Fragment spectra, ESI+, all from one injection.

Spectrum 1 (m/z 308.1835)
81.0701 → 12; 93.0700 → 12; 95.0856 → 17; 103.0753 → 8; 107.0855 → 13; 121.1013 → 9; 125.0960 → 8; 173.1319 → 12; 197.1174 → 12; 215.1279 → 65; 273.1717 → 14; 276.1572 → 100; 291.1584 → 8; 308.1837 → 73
Composition C15H27NNaO4+; not identified further. Another ion of the same compound would help confirm this. Retention 433 s.
Assigned peaks: 81.0701 C6H9+; 93.0700 C7H9+; 95.0856 C7H11+; 103.0753 C5H11O2+; 107.0855 C8H11+; 121.1013 C9H13+; 125.0960 C8H13O+; 173.1319 C13H17+; 197.1174 C11H17O3+; 215.1279 C11H19O4+ loss of C4H8NNa; 276.1572 C14H23NNaO3+ loss of CH4O; 308.1837 C15H27NNaO4+ (precursor)

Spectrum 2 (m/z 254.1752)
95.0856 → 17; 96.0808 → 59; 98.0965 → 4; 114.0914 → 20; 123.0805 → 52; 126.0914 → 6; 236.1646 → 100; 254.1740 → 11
Composition C14H24NO3+; not identified further. Retention 431 s.
Assigned peaks: 95.0856 C7H11+; 96.0808 C6H10N+; 98.0965 C6H12N+; 114.0914 C6H12NO+; 123.0805 C8H11O+; 126.0914 C7H12NO+; 236.1646 C14H22NO2+ loss of H2O; 254.1740 C14H24NO3+ (precursor)

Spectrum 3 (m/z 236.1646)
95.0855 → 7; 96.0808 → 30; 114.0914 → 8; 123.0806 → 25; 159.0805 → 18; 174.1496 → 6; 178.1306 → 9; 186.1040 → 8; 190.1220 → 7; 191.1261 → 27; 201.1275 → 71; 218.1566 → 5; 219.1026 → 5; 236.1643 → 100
Composition C14H22NO2+; not identified further. Retention 433 s.
Assigned peaks: 95.0855 C7H11+; 96.0808 C6H10N+; 114.0914 C6H12NO+; 123.0806 C8H11O+; 159.0805 C11H11O+ loss of C3H11NO; 186.1040 C13H14O+•; 190.1220 C12H16NO+ loss of C2H6O; 201.1275 C14H17O+ loss of H2O + NH3; 236.1643 C14H22NO2+ (precursor)

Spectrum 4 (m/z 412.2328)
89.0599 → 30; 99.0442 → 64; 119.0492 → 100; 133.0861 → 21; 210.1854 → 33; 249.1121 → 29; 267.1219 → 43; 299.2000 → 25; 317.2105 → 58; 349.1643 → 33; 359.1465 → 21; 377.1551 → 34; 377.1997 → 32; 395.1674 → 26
Composition C21H34NO7+; not identified further. Retention 434 s.
Assigned peaks: 89.0599 C4H9O2+; 99.0442 C5H7O2+; 119.0492 C8H7O+; 133.0861 C6H13O3+; 210.1854 C13H24NO+; 249.1121 C14H17O4+; 267.1219 C14H19O5+; 299.2000 C20H27O2+; 317.2105 C20H29O3+ loss of CH5NO4; 349.1643 C19H25O6+ loss of C2H9NO

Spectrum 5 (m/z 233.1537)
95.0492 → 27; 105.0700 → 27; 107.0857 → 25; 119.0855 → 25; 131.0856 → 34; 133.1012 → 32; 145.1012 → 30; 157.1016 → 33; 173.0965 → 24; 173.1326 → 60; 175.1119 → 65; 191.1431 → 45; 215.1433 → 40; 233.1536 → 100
Composition C15H21O2+; not identified further. Retention 433 s.
Assigned peaks: 95.0492 C6H7O+; 105.0700 C8H9+; 107.0857 C8H11+; 119.0855 C9H11+; 131.0856 C10H11+; 133.1012 C10H13+; 145.1012 C11H13+ loss of C4H8O2; 157.1016 C12H13+ loss of C3H8O2; 173.0965 C12H13O+ loss of C3H8O; 173.1326 C13H17+ loss of C2H4O2; 175.1119 C12H15O+ loss of C3H6O; 191.1431 C13H19O+ loss of C2H2O; 215.1433 C15H19O+ loss of H2O; 233.1536 C15H21O2+ (precursor)

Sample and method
Source given for the study: environmental samples
MS platform: Q Exactive
Study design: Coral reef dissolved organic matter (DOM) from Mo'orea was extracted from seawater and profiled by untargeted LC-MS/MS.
Setting: coral reef, Mo'orea
Method: Q Exactive LC-MS/MS, PPL extract
Material: seawater DOM (PPL extract)
Project: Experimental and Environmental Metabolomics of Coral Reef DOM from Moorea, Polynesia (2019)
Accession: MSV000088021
